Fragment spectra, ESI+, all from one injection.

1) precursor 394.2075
53.0394, 57 "C4H5+";
55.0187, 86 "C3H3O+";
55.0551, 108 "C4H7+";
57.0343, 102 "C3H5O+";
61.0293, 62 "C2H5O2+";
67.0550, 96 "C5H7+";
69.0343, 365 "C4H5O+";
69.0707, 595 "C5H9+";
69.9531, 74;
69.9564, 76;
70.0658, 63;
73.0292, 83 "C3H5O2+";
81.0342, 349 "C5H5O+";
81.0705, 72 "C6H9+";
83.0862, 77 "C6H11+";
85.0290, 1000 "C4H5O2+";
87.0083, 438 "C3H3O3+";
91.0545, 57 "C7H7+";
93.0705, 63 "C7H9+";
97.0289, 380 "C5H5O2+";
99.0445, 158 "C5H7O2+";
105.0187, 515 "C3H5O4+";
107.0858, 65 "C8H11+";
109.0288, 363 "C6H5O2+";
109.1013, 63 "C8H13+";
111.1171, 259 "C8H15+";
115.0390, 71 "C5H7O3+";
127.0391, 686 "C6H7O3+";
129.1275, 294 "C8H17O+";
137.0600, 64 "C8H9O2+";
139.1131, 61;
145.0497, 362 "C6H9O4+";
147.1166, 61 "C11H15+";
159.0287, 226 "C6H7O5+";
231.0499, 156;
237.1490, 105 "C14H21O3+"
Result: Ion C17H32NO9+, likely [M+NH4]+ of C17H28O9; structure open. Collision energy 27.5.
Structure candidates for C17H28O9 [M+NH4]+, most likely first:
- C=CCCCCCCOC1OC(COC(=O)CC(=O)O)C(O)C(O)C1O (in silico): 14%
- none of these: 86%

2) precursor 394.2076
53.0395, 60 "C4H5+";
55.0551, 153 "C4H7+";
57.0708, 73 "C4H9+";
66.0370, 60;
69.0343, 205 "C4H5O+";
69.0707, 1000 "C5H9+";
70.0659, 101;
71.0497, 58 "C4H7O+";
81.0342, 138 "C5H5O+";
85.0291, 489 "C4H5O2+";
85.1016, 96 "C6H13+";
87.0084, 212 "C3H3O3+";
95.0861, 71 "C7H11+";
97.0289, 255 "C5H5O2+";
99.0442, 114 "C5H7O2+";
105.0186, 267 "C3H5O4+";
109.0288, 114 "C6H5O2+";
109.1015, 67 "C8H13+";
111.1172, 330 "C8H15+";
119.0855, 62 "C9H11+";
127.0390, 381 "C6H7O3+";
129.1276, 153 "C8H17O+";
145.0497, 214 "C6H9O4+";
155.1438, 104 "C10H19O+";
159.0287, 122 "C6H7O5+";
169.7949, 65;
231.0489, 85;
254.1757, 88 "C14H24NO3+";
288.9168, 71;
377.1974, 72
Result: Ion C17H32NO9+, likely [M+NH4]+ of C17H28O9; structure open. Collision energy 27.5.
Structure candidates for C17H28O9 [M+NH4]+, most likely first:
- C=CCCCCCCOC1OC(COC(=O)CC(=O)O)C(O)C(O)C1O (in silico): 14%
- none of these: 86%

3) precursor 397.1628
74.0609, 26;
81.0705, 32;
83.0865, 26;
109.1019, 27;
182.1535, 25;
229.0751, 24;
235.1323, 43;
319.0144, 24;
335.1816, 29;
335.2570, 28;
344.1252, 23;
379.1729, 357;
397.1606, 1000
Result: Not annotated. Collision energy 27.5.

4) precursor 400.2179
55.0187, 40 "C3H3O+";
57.0344, 238 "C3H5O+";
61.0292, 127 "C2H5O2+";
69.0343, 304 "C4H5O+";
73.0291, 595 "C3H5O2+";
81.0342, 52 "C5H5O+";
85.0290, 1000 "C4H5O2+";
87.0446, 56 "C4H7O2+";
91.0395, 65 "C3H7O3+";
97.0289, 492 "C5H5O2+";
99.0444, 59 "C5H7O2+";
109.0287, 70 "C6H5O2+";
115.0393, 336 "C5H7O3+";
127.0391, 277 "C6H7O3+";
133.0496, 172 "C5H9O4+";
145.0496, 612 "C6H9O4+";
150.0764, 47 "C5H12NO4+";
163.0601, 319 "C6H11O5+";
167.0707, 38;
241.0703, 42;
251.1488, 59 "C11H23O6+";
259.0813, 51;
383.1484, 39
Result: Ion C16H34NO10+, likely [M+NH4]+ of C16H30O10; structure open. Likely class: Fatty Acyls. Collision energy 27.5.
Structure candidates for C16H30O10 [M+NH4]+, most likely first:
- CC(C)CCOC1OC(COC2OCC(O)C(O)C2O)C(O)C(O)C1O: 10%
- CCCCCOC1OC(COC2OCC(O)C(O)C2O)C(O)C(O)C1O (in silico): 8%
- none of these: 82%

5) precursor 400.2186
54.0044, 49;
55.0552, 51 "C4H7+";
57.0344, 92 "C3H5O+";
69.0343, 45 "C4H5O+";
69.0707, 58 "C5H9+";
70.0660, 46;
71.0500, 651 "C4H7O+";
73.0292, 45 "C3H5O2+";
83.0499, 97 "C5H7O+";
83.0866, 39;
85.0291, 1000 "C4H5O2+";
86.0971, 163;
93.0705, 42 "C7H9+";
97.0291, 51 "C5H5O2+";
98.9758, 62;
99.0442, 37;
104.1074, 239;
111.0445, 119 "C6H7O2+";
121.1013, 46 "C9H13+";
125.0002, 63;
129.0548, 336 "C6H9O3+";
129.1020, 41;
145.0494, 62 "C6H9O4+";
147.0652, 250 "C6H11O4+";
163.0599, 42 "C6H11O5+";
177.0547, 40 "C10H9O3+";
184.0734, 222 "C9H12O4+•";
259.1526, 180;
274.9740, 40
Result: Ion formula C16H34NO10+; adduct and structure open. Collision energy 27.5.

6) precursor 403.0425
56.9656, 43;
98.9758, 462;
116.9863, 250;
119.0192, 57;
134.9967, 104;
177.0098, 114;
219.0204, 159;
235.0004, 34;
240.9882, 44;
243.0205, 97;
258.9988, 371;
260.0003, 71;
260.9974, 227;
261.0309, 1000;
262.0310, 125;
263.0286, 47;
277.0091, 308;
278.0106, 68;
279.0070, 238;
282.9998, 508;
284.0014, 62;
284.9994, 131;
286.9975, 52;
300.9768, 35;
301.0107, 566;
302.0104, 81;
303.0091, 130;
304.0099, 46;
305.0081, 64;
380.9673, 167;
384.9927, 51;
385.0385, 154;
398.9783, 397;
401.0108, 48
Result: Not annotated. Collision energy 27.5.

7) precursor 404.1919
69.0343, 43 "C4H5O+";
71.0499, 64 "C4H7O+";
85.0290, 41 "C4H5O2+";
91.0546, 76 "C7H7+";
99.0446, 444 "C5H7O2+";
105.0703, 202 "C8H9+";
119.0857, 203 "C9H11+";
121.0652, 63 "C8H9O+";
128.0623, 33;
133.0652, 32;
133.1014, 197 "C10H13+";
143.0858, 86 "C11H11+";
146.0722, 66;
147.0806, 334 "C10H11O+";
161.0962, 1000 "C11H13O+";
162.1000, 44;
163.1120, 59 "C11H15O+";
179.1067, 57 "C11H15O2+";
189.0911, 301 "C12H13O2+";
207.1016, 574 "C12H15O3+";
225.1126, 89 "C12H17O4+"
Result: Ion C18H30NO9+, likely [M+NH4]+ of C18H26O9; structure open. Collision energy 27.5.

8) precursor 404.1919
91.0549, 32;
103.0545, 52 "C8H7+";
105.0703, 46 "C8H9+";
121.0652, 37;
123.0806, 181 "C8H11O+";
131.0493, 143 "C9H7O+";
132.0573, 159 "C9H8O+•";
133.0650, 76 "C9H9O+";
149.0593, 36;
149.0962, 31;
151.0756, 56 "C9H11O2+";
160.0521, 105 "C10H8O2+•";
161.0597, 306 "C10H9O2+";
163.0755, 62 "C10H11O2+";
175.0756, 70 "C11H11O2+";
176.0833, 795 "C11H12O2+•";
177.0550, 116 "C10H9O3+";
177.0900, 83;
191.0702, 252 "C11H11O3+";
192.0781, 558 "C11H12O3+•";
207.1016, 1000 "C12H15O3+";
207.1378, 36;
208.1054, 55;
225.1484, 43 "C13H21O3+";
327.1225, 233
Result: Ion C18H30NO9+, likely [M+NH4]+ of C18H26O9; structure open. Likely class: Fatty Acyls. Collision energy 27.5.
Structure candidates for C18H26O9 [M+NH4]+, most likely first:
- Juniperoside, COc1cc(C=CCOC2OC(CO)C(O)C(O)C2O)cc(OC)c1OC: 15%
- none of these: 85%

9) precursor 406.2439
55.0550, 35;
67.0550, 74 "C5H7+";
69.0343, 53 "C4H5O+";
69.0706, 100 "C5H9+";
71.0499, 82 "C4H7O+";
79.0548, 100 "C6H7+";
81.0705, 197 "C6H9+";
83.0862, 72 "C6H11+";
85.0289, 56 "C4H5O2+";
85.0654, 90 "C5H9O+";
91.0549, 113 "C7H7+";
93.0704, 266 "C7H9+";
95.0498, 65 "C6H7O+";
95.0860, 240 "C7H11+";
105.0704, 200 "C8H9+";
107.0859, 638 "C8H11+";
109.0651, 124 "C7H9O+";
109.1013, 70 "C8H13+";
119.0859, 166 "C9H11+";
121.0650, 189 "C8H9O+";
121.1015, 484 "C9H13+";
123.0807, 44 "C8H11O+";
131.0855, 232 "C10H11+";
133.1013, 99 "C10H13+";
135.0809, 116 "C9H11O+";
135.1169, 112 "C10H15+";
143.0860, 38;
145.1014, 107 "C11H13+";
147.1169, 141 "C11H15+";
151.1118, 50 "C10H15O+";
158.1093, 84;
163.1482, 1000 "C12H19+";
164.1515, 51;
173.1326, 633 "C13H17+";
191.1430, 664 "C13H19O+";
209.0814, 48 "C11H13O4+"
Result: Ion C19H36NO8+, likely [M+NH4]+ of C19H32O8; structure open. Likely class: Prenol lipids. Collision energy 27.5.

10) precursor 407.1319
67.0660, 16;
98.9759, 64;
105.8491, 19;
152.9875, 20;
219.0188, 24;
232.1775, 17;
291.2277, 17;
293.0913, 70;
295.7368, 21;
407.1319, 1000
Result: Not annotated. Collision energy 27.5.

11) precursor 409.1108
114.9905, 5;
185.0424, 26 "C6H10NaO5+";
246.0504, 17 "C11H11NaO5+•";
247.0580, 137 "C11H12NaO5+";
248.0608, 5;
348.2315, 5;
409.1100, 1000 "C17H22NaO10+ (precursor)"
Result: Ion C17H22NaO10+, likely [M+Na]+ of C17H22O10; structure open. Likely class: Organooxygen compounds. Collision energy 27.5.
Structure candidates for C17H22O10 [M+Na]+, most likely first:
- Sinapic acid O-glucoside, COc1cc(C=CC(=O)O)cc(OC)c1OC1OC(CO)C(O)C(O)C1O: 48%
- Sinapoylhexoside, COc1cc(C=CC(=O)OC2OC(CO)C(O)C(O)C2O)cc(OC)c1O: 3%
- none of these: 49%

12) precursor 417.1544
117.0701, 53 "C9H9+";
123.0442, 66 "C7H7O2+";
145.0647, 78 "C10H9O+";
155.0603, 42;
167.0702, 1000 "C9H11O3+";
173.0597, 145 "C11H9O2+";
181.0494, 188 "C9H9O4+";
233.0805, 68 "C13H13O4+";
235.0966, 35;
387.1434, 143 "C21H23O7+ loss of CH2O";
417.1555, 362 "C22H25O8+ (precursor)"
Result: Ion formula C22H25O8+; adduct and structure open. Likely class: Furanoid lignans. Collision energy 27.5.
Structure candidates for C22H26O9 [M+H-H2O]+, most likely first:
- Ciwujiatone, COc1cc(C(=O)C2COC(c3cc(OC)c(O)c(OC)c3)C2CO)cc(OC)c1O: 34%
- none of these: 66%

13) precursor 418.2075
53.0395, 33;
55.0551, 70 "C4H7+";
69.0343, 39;
69.0706, 40 "C5H9+";
79.0549, 160 "C6H7+";
81.0341, 42 "C5H5O+";
81.0705, 31;
85.0290, 105 "C4H5O2+";
87.0081, 38;
91.0548, 282 "C7H7+";
93.0704, 933 "C7H9+";
95.0497, 90 "C6H7O+";
97.0289, 46 "C5H5O2+";
105.0188, 40 "C3H5O4+";
105.0452, 47;
105.0703, 77 "C8H9+";
107.0859, 1000 "C8H11+";
109.0287, 40 "C6H5O2+";
109.0653, 48 "C7H9O+";
127.0391, 78 "C6H7O3+";
135.1169, 454 "C10H15+";
145.0494, 44 "C6H9O4+"
Result: Ion C19H32NO9+, likely [M+NH4]+ of C19H28O9; structure open. Likely class: Prenol lipids. Collision energy 27.5.

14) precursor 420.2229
69.0707, 32;
79.0549, 69 "C6H7+";
81.0706, 1000 "C6H9+";
85.0291, 83 "C4H5O2+";
87.0082, 36;
95.0861, 178 "C7H11+";
97.0289, 61 "C5H5O2+";
105.0185, 86 "C3H5O4+";
127.0392, 82 "C6H7O3+";
137.1325, 247 "C10H17+";
145.0496, 54 "C6H9O4+";
231.0500, 37;
338.9670, 46
Result: Ion C19H34NO9+, likely [M+NH4]+ of C19H30O9; structure open. Collision energy 27.5.
Structure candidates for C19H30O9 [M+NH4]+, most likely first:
- C=CC(C)(CCC=C(C)C)OC1OC(COC(=O)CC(=O)O)C(O)C(O)C1O: 44%
- CC(C)=CCCC(C)=CCOC1OC(COC(=O)CC(=O)O)C(O)C(O)C1O: 33%
- none of these: 23%

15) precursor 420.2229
67.0551, 45 "C5H7+";
69.0343, 34;
69.0707, 44 "C5H9+";
79.0549, 69 "C6H7+";
81.0706, 1000 "C6H9+";
85.0290, 86 "C4H5O2+";
87.0083, 41 "C3H3O3+";
95.0861, 212 "C7H11+";
97.0289, 60 "C5H5O2+";
105.0187, 75 "C3H5O4+";
127.0392, 86 "C6H7O3+";
137.1326, 215 "C10H17+";
145.0497, 60 "C6H9O4+";
231.0501, 40 "C9H11O7+"
Result: Ion C19H34NO9+, likely [M+NH4]+ of C19H30O9; structure open. Collision energy 27.5.
Structure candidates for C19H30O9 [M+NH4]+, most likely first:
- CC(C)=CCCC(C)=CCOC1OC(COC(=O)CC(=O)O)C(O)C(O)C1O: 20%
- C=CC(C)(CCC=C(C)C)OC1OC(COC(=O)CC(=O)O)C(O)C(O)C1O: 16%
- none of these: 64%

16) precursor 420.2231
79.0550, 60 "C6H7+";
81.0706, 1000 "C6H9+";
85.0290, 93 "C4H5O2+";
87.0082, 44 "C3H3O3+";
95.0860, 90 "C7H11+";
97.0289, 48 "C5H5O2+";
105.0187, 108 "C3H5O4+";
127.0391, 78 "C6H7O3+";
137.1325, 323 "C10H17+";
145.0493, 51 "C6H9O4+";
231.0494, 38;
338.9672, 47
Result: Ion C19H34NO9+, likely [M+NH4]+ of C19H30O9; structure open. Collision energy 27.5.
Structure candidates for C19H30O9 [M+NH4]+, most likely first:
- C=CC(C)(CCC=C(C)C)OC1OC(COC(=O)CC(=O)O)C(O)C(O)C1O: 44%
- CC(C)=CCCC(C)=CCOC1OC(COC(=O)CC(=O)O)C(O)C(O)C1O: 33%
- none of these: 23%

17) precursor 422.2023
67.0550, 51 "C5H7+";
69.0342, 59 "C4H5O+";
79.0549, 131 "C6H7+";
81.0705, 126 "C6H9+";
85.0289, 60 "C4H5O2+";
91.0548, 74 "C7H7+";
93.0705, 47 "C7H9+";
95.0496, 60 "C6H7O+";
97.0651, 80 "C6H9O+";
99.0444, 112 "C5H7O2+";
105.0701, 82 "C8H9+";
107.0495, 110 "C7H7O+";
109.0651, 51 "C7H9O+";
109.1016, 269 "C8H13+";
119.0859, 98 "C9H11+";
123.0442, 167 "C7H7O2+";
129.0697, 40 "C10H9+";
133.1014, 111 "C10H13+";
137.0962, 500 "C9H13O+";
143.0858, 108 "C11H11+";
147.0440, 50 "C9H7O2+";
147.0805, 171 "C10H11O+";
161.0962, 939 "C11H13O+";
163.1118, 42 "C11H15O+";
165.0912, 873 "C10H13O2+";
179.1067, 70 "C11H15O2+";
189.0911, 245 "C12H13O2+";
201.0547, 137 "C12H9O3+";
207.1017, 1000 "C12H15O3+";
213.0540, 58 "C13H9O3+";
225.1122, 348 "C12H17O4+";
228.0649, 59 "C13H10NO3+";
242.0815, 91;
270.0760, 505;
271.0815, 39;
272.0919, 106
Result: Ion C18H32NO10+, likely [M+NH4]+ of C18H28O10; structure open. Collision energy 27.5.
Structure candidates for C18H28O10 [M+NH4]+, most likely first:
- CC(=CC=CCC(C)C(O)CC(=O)O)C(=O)OC1OC(CO)C(O)C(O)C1O: 6%
- CC(=CC=CCC(C)C(CC(=O)O)OC1OC(CO)C(O)C(O)C1O)C(=O)O: 4%
- none of these: 90%

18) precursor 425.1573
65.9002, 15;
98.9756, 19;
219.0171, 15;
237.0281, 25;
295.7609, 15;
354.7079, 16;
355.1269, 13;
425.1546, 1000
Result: Not annotated. Collision energy 27.5.

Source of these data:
Organism listed for the study: Sagittaria trifolia
Instrument: Q Exactive
Title: Reference metabolome of Sagittaria trifolia, several tissues, redundant spectra removed
